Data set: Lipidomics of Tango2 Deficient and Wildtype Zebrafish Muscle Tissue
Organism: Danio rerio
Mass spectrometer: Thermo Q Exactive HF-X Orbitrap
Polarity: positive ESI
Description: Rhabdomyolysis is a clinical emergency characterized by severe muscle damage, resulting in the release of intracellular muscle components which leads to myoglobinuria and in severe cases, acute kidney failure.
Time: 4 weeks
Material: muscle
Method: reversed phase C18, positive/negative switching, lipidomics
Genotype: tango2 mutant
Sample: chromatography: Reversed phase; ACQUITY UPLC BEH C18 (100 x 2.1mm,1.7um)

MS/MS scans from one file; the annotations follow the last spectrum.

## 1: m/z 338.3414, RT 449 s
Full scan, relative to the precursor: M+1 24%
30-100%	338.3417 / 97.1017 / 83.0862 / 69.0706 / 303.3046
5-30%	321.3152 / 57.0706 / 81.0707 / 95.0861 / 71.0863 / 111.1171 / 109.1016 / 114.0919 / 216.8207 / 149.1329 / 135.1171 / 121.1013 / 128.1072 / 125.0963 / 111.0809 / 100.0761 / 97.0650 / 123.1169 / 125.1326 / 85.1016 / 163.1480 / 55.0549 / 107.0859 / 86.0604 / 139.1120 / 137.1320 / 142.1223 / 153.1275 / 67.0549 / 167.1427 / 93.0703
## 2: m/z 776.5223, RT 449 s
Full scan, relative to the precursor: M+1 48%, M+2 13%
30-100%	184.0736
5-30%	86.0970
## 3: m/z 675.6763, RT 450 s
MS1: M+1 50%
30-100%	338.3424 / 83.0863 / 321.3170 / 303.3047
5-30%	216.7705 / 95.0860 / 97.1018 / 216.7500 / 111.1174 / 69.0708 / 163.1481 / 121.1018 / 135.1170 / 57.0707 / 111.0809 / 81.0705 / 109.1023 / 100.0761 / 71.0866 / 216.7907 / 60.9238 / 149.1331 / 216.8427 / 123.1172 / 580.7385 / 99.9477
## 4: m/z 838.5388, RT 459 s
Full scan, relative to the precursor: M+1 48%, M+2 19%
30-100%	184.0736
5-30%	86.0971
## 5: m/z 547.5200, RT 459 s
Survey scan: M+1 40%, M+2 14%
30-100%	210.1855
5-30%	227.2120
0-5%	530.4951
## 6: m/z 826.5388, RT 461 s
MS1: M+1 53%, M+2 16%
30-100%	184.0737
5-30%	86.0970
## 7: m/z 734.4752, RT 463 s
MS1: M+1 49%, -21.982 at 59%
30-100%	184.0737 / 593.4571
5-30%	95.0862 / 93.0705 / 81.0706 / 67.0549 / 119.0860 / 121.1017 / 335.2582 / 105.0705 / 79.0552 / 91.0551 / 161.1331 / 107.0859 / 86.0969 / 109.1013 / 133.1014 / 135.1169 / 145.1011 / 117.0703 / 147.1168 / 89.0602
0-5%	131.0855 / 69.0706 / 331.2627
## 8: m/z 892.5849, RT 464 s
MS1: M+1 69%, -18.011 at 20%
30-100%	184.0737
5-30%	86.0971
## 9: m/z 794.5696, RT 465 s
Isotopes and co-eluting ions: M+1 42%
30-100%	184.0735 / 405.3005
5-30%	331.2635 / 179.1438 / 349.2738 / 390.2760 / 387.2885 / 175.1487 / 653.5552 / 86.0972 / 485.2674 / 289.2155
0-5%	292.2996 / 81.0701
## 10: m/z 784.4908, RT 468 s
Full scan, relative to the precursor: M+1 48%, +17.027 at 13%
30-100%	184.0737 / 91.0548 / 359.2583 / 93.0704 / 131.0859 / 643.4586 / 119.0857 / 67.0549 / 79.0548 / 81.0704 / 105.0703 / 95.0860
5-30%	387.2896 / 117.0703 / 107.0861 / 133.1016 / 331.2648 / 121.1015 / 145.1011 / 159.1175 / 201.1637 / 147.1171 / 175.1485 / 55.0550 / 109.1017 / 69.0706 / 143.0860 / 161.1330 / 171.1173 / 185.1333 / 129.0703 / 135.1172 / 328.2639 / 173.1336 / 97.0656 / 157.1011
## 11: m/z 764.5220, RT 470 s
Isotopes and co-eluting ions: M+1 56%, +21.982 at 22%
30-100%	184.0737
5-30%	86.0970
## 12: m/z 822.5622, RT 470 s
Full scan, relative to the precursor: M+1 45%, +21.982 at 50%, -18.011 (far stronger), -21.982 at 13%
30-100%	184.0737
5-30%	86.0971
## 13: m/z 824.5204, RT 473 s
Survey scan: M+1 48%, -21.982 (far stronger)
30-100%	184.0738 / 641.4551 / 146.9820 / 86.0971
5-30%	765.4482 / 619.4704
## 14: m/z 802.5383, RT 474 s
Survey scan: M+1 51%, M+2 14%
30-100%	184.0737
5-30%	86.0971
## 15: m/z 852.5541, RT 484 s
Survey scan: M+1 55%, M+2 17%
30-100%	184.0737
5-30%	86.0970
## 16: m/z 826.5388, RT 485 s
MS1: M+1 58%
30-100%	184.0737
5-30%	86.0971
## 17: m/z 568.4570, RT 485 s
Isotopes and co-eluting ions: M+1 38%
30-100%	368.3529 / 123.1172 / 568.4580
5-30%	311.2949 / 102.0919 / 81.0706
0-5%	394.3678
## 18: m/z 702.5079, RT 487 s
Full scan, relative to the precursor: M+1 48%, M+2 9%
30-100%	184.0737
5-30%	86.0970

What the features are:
1 (338.3414): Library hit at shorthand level: FA 22:1 amide | C22H43NO | [M+H]+. The chain is known only by its carbons and double bonds.
Peak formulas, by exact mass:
- 55.0549 C4H7+
- 57.0706 C4H9+
- 67.0549 C5H7+
- 69.0706 C5H9+
- 71.0863 C5H11+
- 81.0707 C6H9+
- 83.0862 C6H11+
- 85.1016 C6H13+
- 86.0604 C4H8NO+
- 93.0703 C7H9+
- 95.0861 C7H11+
- 97.0650 C6H9O+
- 97.1017 C7H13+
- 100.0761 C5H10NO+
- 107.0859 C8H11+
- 109.1016 C8H13+
- 111.0809 C7H11O+
- 111.1171 C8H15+
- 114.0919 C6H12NO+
- 121.1013 C9H13+
- 123.1169 C9H15+
- 125.0963 C8H13O+
- 125.1326 C9H17+
- 128.1072 C7H14NO+
- 135.1171 C10H15+
- 139.1120 C9H15O+ (C13H29N lost)
- 142.1223 C8H16NO+ (C14H28 lost)
- 149.1329 C11H17+ (C11H27NO lost)
- 163.1480 C12H19+ (C10H25NO lost)
- 338.3417 C22H44NO+ (precursor)
2 (776.5223): Fragments are those of a phosphatidylcholine. Mass fits PC 36:7, C44H74NO8P, as [M+H]+. Sum composition; the individual chains are not resolved.
Peak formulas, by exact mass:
- 86.0970 C5H12N+
- 184.0736 C5H15NO4P+
3 (675.6763): Composition C44H87N2O2+; not identified further.
Peak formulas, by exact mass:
- 57.0707 C4H9+
- 69.0708 C5H9+
- 71.0866 C5H11+
- 81.0705 C6H9+
- 83.0863 C6H11+
- 95.0860 C7H11+
- 97.1018 C7H13+
- 100.0761 C5H10NO+
- 109.1023 C8H13+
- 111.0809 C7H11O+
- 111.1174 C8H15+
- 121.1018 C9H13+
- 123.1172 C9H15+
- 135.1170 C10H15+
- 149.1331 C11H17+
- 163.1481 C12H19+
- 321.3170 C22H41O+
- 338.3424 C22H44NO+
4 (838.5388): Level 4: C49H77NO8P+.
Peak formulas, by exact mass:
- 86.0971 C5H12N+
- 184.0736 C5H15NO4P+
5 (547.5200): Formula only (level 4): ion C35H67N2O2+; adduct uncertain.
Peak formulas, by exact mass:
- 210.1855 C13H24NO+
- 227.2120 C13H27N2O+
- 530.4951 C35H64NO2+ (NH3 lost)
6 (826.5388): PC 40:10, C48H76NO8P, [M+H]+; phosphatidylcholine by its class-specific fragments.
Peak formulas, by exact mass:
- 86.0970 C5H12N+
- 184.0737 C5H15NO4P+
7 (734.4752): Composition C41H69NO8P+; not identified further. Likely class: Glycerophospholipids.
Peak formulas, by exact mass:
- 67.0549 C5H7+
- 69.0706 C5H9+
- 79.0552 C6H7+
- 81.0706 C6H9+
- 86.0969 C5H12N+
- 91.0551 C7H7+
- 93.0705 C7H9+
- 95.0862 C7H11+
- 105.0705 C8H9+
- 107.0859 C8H11+
- 109.1013 C8H13+
- 117.0703 C9H9+
- 119.0860 C9H11+
- 121.1017 C9H13+
- 131.0855 C10H11+
- 133.1014 C10H13+
- 135.1169 C10H15+
- 145.1011 C11H13+
- 147.1168 C11H15+
- 161.1331 C12H17+
- 184.0737 C5H15NO4P+
8 (892.5849): Formula only (level 4): ion C53H83NO8P+; adduct uncertain.
Peak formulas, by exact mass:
- 86.0971 C5H12N+
- 184.0737 C5H15NO4P+
9 (794.5696): Composition C45H81NO8P+; not identified further.
Peak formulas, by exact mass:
- 81.0701 C6H9+
- 86.0972 C5H12N+
- 175.1487 C13H19+
- 179.1438 C12H19O+
- 184.0735 C5H15NO4P+
- 331.2635 C22H35O2+
- 405.3005 C25H41O4+
- 485.2674 C25H42O7P+
- 653.5552 C43H73O4+ (C2H8NO4P lost)
10 (784.4908): Composition C45H71NO8P+; not identified further.
Peak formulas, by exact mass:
- 55.0550 C4H7+
- 67.0549 C5H7+
- 69.0706 C5H9+
- 79.0548 C6H7+
- 81.0704 C6H9+
- 91.0548 C7H7+
- 93.0704 C7H9+
- 95.0860 C7H11+
- 97.0656 C6H9O+
- 105.0703 C8H9+
- 107.0861 C8H11+
- 109.1017 C8H13+
- 117.0703 C9H9+
- 119.0857 C9H11+
- 121.1015 C9H13+
- 129.0703 C10H9+
- 131.0859 C10H11+
- 133.1016 C10H13+
- 135.1172 C10H15+
- 143.0860 C11H11+
- 145.1011 C11H13+
- 147.1171 C11H15+
- 157.1011 C12H13+
- 159.1175 C12H15+
- 161.1330 C12H17+
- 171.1173 C13H15+
- 173.1336 C13H17+
- 175.1485 C13H19+
- 184.0737 C5H15NO4P+
- 185.1333 C14H17+
- 328.2639 C22H34NO+
- 331.2648 C22H35O2+
- 359.2583 C23H35O3+
11 (764.5220): Best ion formula, uncertain: C43H75NO8P+.
Peak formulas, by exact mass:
- 86.0970 C5H12N+
- 184.0737 C5H15NO4P+
12 (822.5622): Likely formula C46H80NO9P ([M+H]+, ion C46H81NO9P+). Likely class: Glycerophospholipids.
Peak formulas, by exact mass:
- 86.0971 C5H12N+
- 184.0737 C5H15NO4P+
13 (824.5204): Composition C46H76NNaO8P+; not identified further. Likely class: Glycerophospholipids.
Peak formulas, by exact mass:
- 86.0971 C5H12N+
- 146.9820 C2H5NaO4P+
- 765.4482 C43H67NaO8P+ (C3H9N lost)
14 (802.5383): Level 3: PC 38:8 | C46H76NO8P | [M+H]+. Only the total of carbons and double bonds is known.
Peak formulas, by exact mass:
- 86.0971 C5H12N+
- 184.0737 C5H15NO4P+
15 (852.5541): Level 3: PC 42:11 | C50H78NO8P | [M+H]+.
Peak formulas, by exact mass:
- 86.0970 C5H12N+
- 184.0737 C5H15NO4P+
16 (826.5388): Fragments are those of a phosphatidylcholine. Mass fits PC 40:10, C48H76NO8P, as [M+H]+. Only the total of carbons and double bonds is known.
Peak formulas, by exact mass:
- 86.0971 C5H12N+
- 184.0737 C5H15NO4P+
17 (568.4570): Likely formula C33H61NO6 ([M+H]+, ion C33H62NO6+). Likely class: Fatty Acyls.
Ranked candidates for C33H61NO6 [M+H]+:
- 0.22 CCCCCCCCCCCCCCCCCC(=O)OCCN1C(C)(C)CC(OC(=O)CCC(=O)O)CC1(C)C (in silico)
- 0.78 none of these
Peak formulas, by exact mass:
- 81.0706 C6H9+
- 102.0919 C5H12NO+
- 123.1172 C9H15+
- 311.2949 C20H39O2+
- 368.3529 C23H46NO2+
- 568.4580 C33H62NO6+ (precursor)
18 (702.5079): Level 3: PC 30:2 | C38H72NO8P | [M+H]+.
Peak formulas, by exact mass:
- 86.0970 C5H12N+
- 184.0737 C5H15NO4P+
